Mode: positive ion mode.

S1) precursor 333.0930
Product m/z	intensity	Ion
160.061	999	C6H10NO4+
100.039	576	C4H6NO2+
114.055	287	C5H8NO2+
142.050	285	C6H8NO3+
84.044	189	C4H6NO+
217.119	186	C9H17N2O4+
127.123	176
215.103	171	C9H15N2O4+
259.093	101	C10H15N2O6+
235.027	96
116.070	89	C5H10NO2+
84.081	88	C5H10N+
128.071	85	C6H10NO2+
70.065	81	C4H8N+
130.050	77	C5H8NO3+
126.055	72	C6H8NO2+
188.080	71
71.060	65	C3H7N2+
84.068	65
196.995	63
82.065	63	C5H8N+
215.009	62
174.076	58	C7H12NO4+
225.086	50	C10H13N2O4+
72.044	49	C3H6NO+
153.103	49	C8H13N2O+
305.100	49
132.066	49	C5H10NO3+
171.113	43	C8H15N2O2+
269.078	41
189.087	41	C7H13N2O4+
287.089	38
148.061	38
273.074	37
183.076	37
154.086	34
Annotation: Likely formula C12H16N2O9 ([M+H]+, ion C12H17N2O9+). Observed at 1.1 min.
Chance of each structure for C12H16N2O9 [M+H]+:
- 0.20 O=C(O)CC(C(=O)O)N1CCN(C(CC(=O)O)C(=O)O)C(=O)C1 (in silico)
- 0.80 none of these

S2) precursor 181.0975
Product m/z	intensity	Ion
70.065	999	C4H8N+
125.071	956	C6H9N2O+
181.097	420	C9H13N2O2+ (precursor)
80.049	286	C5H6N+
84.044	226	C4H6NO+
136.112	149
153.102	134	C8H13N2O+
86.096	96
56.050	70	C3H6N+
122.060	68	C7H8NO+
68.049	60	C4H6N+
81.044	55	C4H5N2+
102.055	52	C4H8NO2+
69.070	51	C5H9+
94.065	51	C6H8N+
74.060	50	C3H8NO+
116.972	46
93.069	44	C7H9+
72.081	40
55.054	39
84.080	37
134.118	37
Annotation: The ion is C9H13N2O2+. Observed at 1.5 min.
Chance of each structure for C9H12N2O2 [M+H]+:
- 0.18 CC=C1NC(=O)C2CCCN2C1=O
- 0.82 none of these

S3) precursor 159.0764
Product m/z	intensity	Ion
83.060	999	C4H7N2+
113.071	802	C5H9N2O+
159.076	482	C6H11N2O3+ (precursor)
72.044	419	C3H6NO+
84.044	412	C4H6NO+
60.044	117	C2H6NO+
96.044	112	C5H6NO+
95.060	101	C5H7N2+
56.049	77	C3H6N+
117.066	47	C4H9N2O2+
82.028	34
100.039	30	C4H6NO2+
99.055	23	C4H7N2O+
70.065	18
68.049	13
54.034	11
141.066	10	C6H9N2O2+
Annotation: [M+H]+ of 5-hydroxyectoine (C6H10N2O3); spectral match. CC1=NC(C(=O)O)C(O)CN1. Class: Organic acids and derivatives > Carboxylic acids and derivatives. Observed at 0.8 min.

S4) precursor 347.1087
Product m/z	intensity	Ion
160.060	999	C6H10NO4+
100.039	368	C4H6NO2+
142.050	295	C6H8NO3+
114.055	184	C5H8NO2+
116.070	98	C5H10NO2+
72.080	80	C4H10N+
319.115	78
141.139	65
229.119	56	C10H17N2O4+
132.065	46	C5H10NO3+
202.095	35
231.135	34
98.084	33
70.065	32
72.044	32
275.125	30
301.104	29
287.089	28
142.086	20
98.060	19
100.075	18
127.123	18
215.103	17
98.096	16
185.129	16
113.107	16
203.103	16
269.078	13
273.109	13
84.081	12
88.039	11
71.060	11
347.110	11	C13H19N2O9+ (precursor)
285.109	11
96.081	11
68.049	10
Annotation: Best ion formula, uncertain: C13H19N2O9+. Observed at 1.2 min.

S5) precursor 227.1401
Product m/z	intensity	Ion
86.096	999	C5H12N+
86.060	753	C4H8NO+
68.049	416	C4H6N+
114.055	244	C5H8NO2+
70.065	202	C4H8N+
152.987	160
227.140	119	C11H19N2O3+ (precursor)
140.987	88
153.074	77
153.139	72	C9H17N2+
72.044	71	C3H6NO+
114.091	64	C6H12NO+
55.054	58
136.112	56	C9H14N+
125.071	55
69.070	53	C5H9+
84.044	48
100.112	42
80.049	42	C5H6N+
152.071	41
113.071	35
181.134	34	C10H17N2O+
95.086	34
84.080	32
170.997	31
173.128	29
80.080	28
167.003	27
67.054	26	C5H7+
134.062	24
Annotation: C11H18N2O3, [M+H]+: cyclo(L-Leu-L-4-Hyp) or an isomer (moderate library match). CC(C)CC1NC(=O)C2CC(O)CN2C1=O. Class: Carboxylic acids and derivatives. Observed at 1.5 min.

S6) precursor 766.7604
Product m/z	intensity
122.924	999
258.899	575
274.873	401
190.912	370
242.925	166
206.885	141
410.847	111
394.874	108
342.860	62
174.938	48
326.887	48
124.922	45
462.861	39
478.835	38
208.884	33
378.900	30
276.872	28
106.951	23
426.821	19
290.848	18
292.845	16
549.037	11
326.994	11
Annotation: No confident match or formula. Observed at 0.8 min.

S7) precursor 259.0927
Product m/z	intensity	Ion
84.045	999	C4H6NO+
130.051	355	C5H8NO3+
120.082	117	C8H10N+
156.066	116
70.065	116	C4H8N+
84.081	101	C5H10N+
171.078	72
88.039	70	C3H6NO2+
102.056	65	C4H8NO2+
56.050	62	C3H6N+
113.071	45	C5H9N2O+
68.050	43	C4H6N+
125.072	41	C6H9N2O+
100.040	39
126.056	38
118.035	35
101.024	33
126.093	31
91.054	30
Annotation: The ion is C10H15N2O6+. This ion alone may not settle the call. Observed at 1.1 min.

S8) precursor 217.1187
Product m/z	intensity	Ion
84.081	999	C5H10N+
56.049	172	C3H6N+
101.071	124	C4H9N2O+
126.091	95	C7H12NO+
112.075	94	C6H10NO+
130.086	43	C6H12NO2+
154.122	42
144.066	29
143.082	28
98.060	27
91.054	27
74.060	25
158.082	25
84.044	24
73.076	23
67.054	19
70.065	19
55.054	17
175.108	15
129.102	15
57.033	12
Annotation: Likely formula C9H16N2O4 ([M+H]+, ion C9H17N2O4+). Likely class: Carboxylic acids and derivatives. Observed at 1.5 min.
Chance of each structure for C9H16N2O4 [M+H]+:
- 0.08 2,5-Bis(acetylamino)pentanoic acid, CC(=O)NCCCC(NC(C)=O)C(=O)O
- 0.03 CCC(=O)NCCC(NC(C)=O)C(=O)O (in silico)
- 0.89 none of these

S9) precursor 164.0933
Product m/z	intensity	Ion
164.093	999	C7H10N5+ (precursor)
147.067	215	C7H7N4+
108.055	211	C5H6N3+
72.937	118
122.071	117	C6H8N3+
90.947	99
55.934	91
57.045	86	C2H5N2+
106.040	84	C5H4N3+
136.076	73
81.045	68	C4H5N2+
146.060	62
122.059	48	C5H6N4+•
91.054	47
149.070	41
133.051	34	C6H5N4+
79.029	30	C4H3N2+
69.045	26	C3H5N2+
120.056	26	C6H6N3+
132.958	24
133.966	21
123.066	21	C5H7N4+
129.016	20
127.018	20
54.034	19	C3H4N+
117.057	19
94.065	19
80.049	16	C5H6N+
107.950	15
126.056	14
61.010	14
135.068	14
Annotation: Likely formula C7H9N5 ([M+H]+, ion C7H10N5+). Observed at 1.2 min.

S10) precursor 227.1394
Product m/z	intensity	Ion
86.096	999	C5H12N+
86.060	601	C4H8NO+
68.049	404	C4H6N+
114.055	166	C5H8NO2+
152.987	159
70.065	157	C4H8N+
227.139	94	C11H19N2O3+ (precursor)
153.139	92	C9H17N2+
140.987	83
111.055	71
114.091	63	C6H12NO+
167.002	57
69.070	51	C5H9+
69.045	50
96.960	50
125.071	42
55.054	41
181.134	36	C10H17N2O+
80.049	36	C5H6N+
100.112	35
95.086	34
84.044	34
67.054	33	C5H7+
95.060	30
91.055	30
57.070	30
136.111	29	C9H14N+
96.044	28	C5H6NO+
93.070	28	C7H9+
72.044	28	C3H6NO+
82.065	26	C5H8N+
136.991	26
Annotation: Formula C11H18N2O3, ion [M+H]+. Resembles cyclo(L-Leu-L-4-Hyp) (CC(C)CC1NC(=O)C2CC(O)CN2C1=O) but not peak for peak; possibly an isomer. Observed at 1.4 min.

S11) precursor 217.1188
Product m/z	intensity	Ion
70.065	999	C4H8N+
98.060	590	C5H8NO+
157.097	338	C7H13N2O2+
139.087	263	C7H11N2O+
112.076	241	C6H10NO+
116.071	135	C5H10NO2+
115.087	125	C5H11N2O+
134.096	124
158.081	110	C7H12NO3+
95.060	100	C5H7N2+
84.080	95	C5H10N+
140.071	84	C7H10NO2+
171.077	63	C7H11N2O3+
125.071	59	C6H9N2O+
55.018	45	C3H3O+
56.049	39
55.054	36
84.044	35
72.081	29
71.049	29
83.060	28
74.059	25
97.076	22
111.044	19
Annotation: Likely formula C9H16N2O4 ([M+H]+, ion C9H17N2O4+). Likely class: Carboxylic acids and derivatives. Observed at 1.2 min.
Chance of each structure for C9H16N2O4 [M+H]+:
- 0.36 2,5-Bis(acetylamino)pentanoic acid, CC(=O)NCCCC(NC(C)=O)C(=O)O
- 0.03 5-amino-2-(diacetylamino)pentanoic acid, CC(=O)N(C(C)=O)C(CCCN)C(=O)O
- 0.61 none of these

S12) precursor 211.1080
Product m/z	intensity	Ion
70.065	999	C4H8N+
86.096	289	C5H12N+
98.060	169	C5H8NO+
187.917	166
152.071	97	C8H10NO2+
134.060	82	C8H8NO+
138.128	73
86.060	63	C4H8NO+
114.091	61	C6H12NO+
114.055	60	C5H8NO2+
211.109	52	C10H15N2O3+ (precursor)
116.966	44
165.102	43	C9H13N2O+
72.044	43	C3H6NO+
154.982	38
110.060	34
68.049	32
183.150	28
71.929	26
70.958	23
96.080	21
85.040	21
101.099	21
168.065	20
142.983	19
69.070	18
135.938	18
83.074	18
92.041	17
84.044	17
67.011	16
Annotation: Likely formula C10H14N2O3 ([M+H]+, ion C10H15N2O3+). Likely class: Carboxylic acids and derivatives. Observed at 1.4 min.
Chance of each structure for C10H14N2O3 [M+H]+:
- 0.18 Cyclic-Pro-hyp, O=C1C2CC(O)CN2C(=O)C2CCCN12
- 0.82 none of these

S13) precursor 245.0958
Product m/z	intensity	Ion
125.071	999	C6H9N2O+
181.097	990	C9H13N2O2+
70.065	318	C4H8N+
153.102	156	C8H13N2O+
120.081	116	C8H10N+
84.044	54	C4H6NO+
98.060	33
102.055	27
154.074	24
153.066	23
74.060	20
245.097	18	C10H17N2O3S+ (precursor)
227.085	16
188.925	14
82.065	11
75.026	10
Annotation: Likely formula C10H16N2O3S ([M+H]+, ion C10H17N2O3S+). Observed at 1.5 min.
Chance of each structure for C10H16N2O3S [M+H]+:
- 0.49 Cyclo(L-Pro-OMet), C[S+]([O-])CCC1NC(=O)C2CCCN2C1=O
- 0.51 none of these

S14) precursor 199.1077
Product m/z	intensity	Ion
70.065	999	C4H8N+
125.071	176	C6H9N2O+
74.096	129	C4H12N+
97.076	88	C5H9N2+
153.102	81	C8H13N2O+
84.044	47	C4H6NO+
56.049	42	C3H6N+
112.076	31
55.054	29
74.060	23
72.081	22
115.087	22
100.076	19
81.070	13
199.107	11	C9H15N2O3+ (precursor)
84.081	10
72.044	10
Annotation: The ion is C9H15N2O3+. Observed at 1.3 min.

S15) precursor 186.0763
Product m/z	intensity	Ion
112.076	999	C6H10NO+
140.071	696	C7H10NO2+
68.049	105	C4H6N+
84.081	76	C5H10N+
84.044	68	C4H6NO+
94.065	66	C6H8N+
70.065	47	C4H8N+
98.060	33
126.055	29
56.049	28
67.054	27
85.028	24
57.033	17
55.054	16
53.038	14
140.105	13
96.044	12
78.997	12
80.049	12
186.077	11	C8H12NO4+ (precursor)
114.968	10
Annotation: Likely formula C8H11NO4 ([M+H]+, ion C8H12NO4+). Observed at 1.4 min.
Chance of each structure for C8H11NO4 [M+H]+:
- 0.09 CC(=O)CN1C(=O)CCC1C(=O)O (in silico)
- 0.05 1-(2-oxopropanoyl)pyrrolidine-2-carboxylic acid, CC(=O)C(=O)N1CCCC1C(=O)O
- 0.86 none of these

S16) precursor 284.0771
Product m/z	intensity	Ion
85.029	999	C4H5O2+
108.045	718	C6H6NO+
238.073	514
131.035	200	C5H7O4+
57.034	120	C3H5O+
130.066	114	C9H8N+
84.045	108	C4H6NO+
192.067	97
154.050	53	C7H8NO3+
80.050	50	C5H6N+
70.065	50	C4H8N+
114.055	48	C5H8NO2+
126.055	46	C6H8NO2+
164.072	45
122.060	36
178.051	35
94.066	34
150.055	30
108.971	26
103.039	26
109.030	24
98.060	22
Annotation: The ion is C12H14NO7+. Observed at 0.9 min.

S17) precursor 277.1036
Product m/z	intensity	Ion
84.044	999	C4H6NO+
130.050	427	C5H8NO3+ (*C(=O)CCC(N)C(=O)O)
102.055	219	C4H8NO2+ (*CCC(N)C(=O)O)
148.061	204	C5H10NO4+ (*NC(CCC(=O)O)C(=O)O)
168.066	54	C8H10NO3+
85.028	33	C4H5O2+
56.049	31	C3H6N+
214.071	16	C9H12NO5+
196.061	14	C9H10NO4+
Annotation: [M+H]+ of .gamma.-Glutamyl-L-glutamic Acid (C10H16N2O7); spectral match. NC(CCC(=O)NC(CCC(=O)O)C(=O)O)C(=O)O. Observed at 1.1 min.

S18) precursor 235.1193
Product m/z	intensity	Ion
110.072	999	C5H8N3+
70.065	391	C4H8N+
235.121	247	C11H15N4O2+ (precursor)
82.053	137
162.104	93
193.931	46
86.097	42
207.125	39
57.070	38
83.061	34	C4H7N2+
93.045	27	C5H5N2+
120.081	26
84.045	25
170.915	23
95.061	22	C5H7N2+
146.974	22
188.926	21
164.985	20
166.062	19	C7H8N3O2+
123.056	17	C6H7N2O+
121.040	16	C6H5N2O+
70.958	15
122.073	13
Annotation: Neutral formula C11H14N4O2 ([M+H]+); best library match Cyclo(his-pro), SMILES O=C1NC(Cc2cnc[nH]2)C(=O)N2CCCC12. Observed at 1.1 min.

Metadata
Species: Amycolatopsis japonicum
MS platform: Orbitrap ID-X
Preparation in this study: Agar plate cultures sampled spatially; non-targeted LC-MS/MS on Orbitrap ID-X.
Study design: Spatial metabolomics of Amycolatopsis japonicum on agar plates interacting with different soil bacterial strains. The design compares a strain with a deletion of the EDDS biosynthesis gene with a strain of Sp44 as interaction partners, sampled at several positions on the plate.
Setting: agar plate
Data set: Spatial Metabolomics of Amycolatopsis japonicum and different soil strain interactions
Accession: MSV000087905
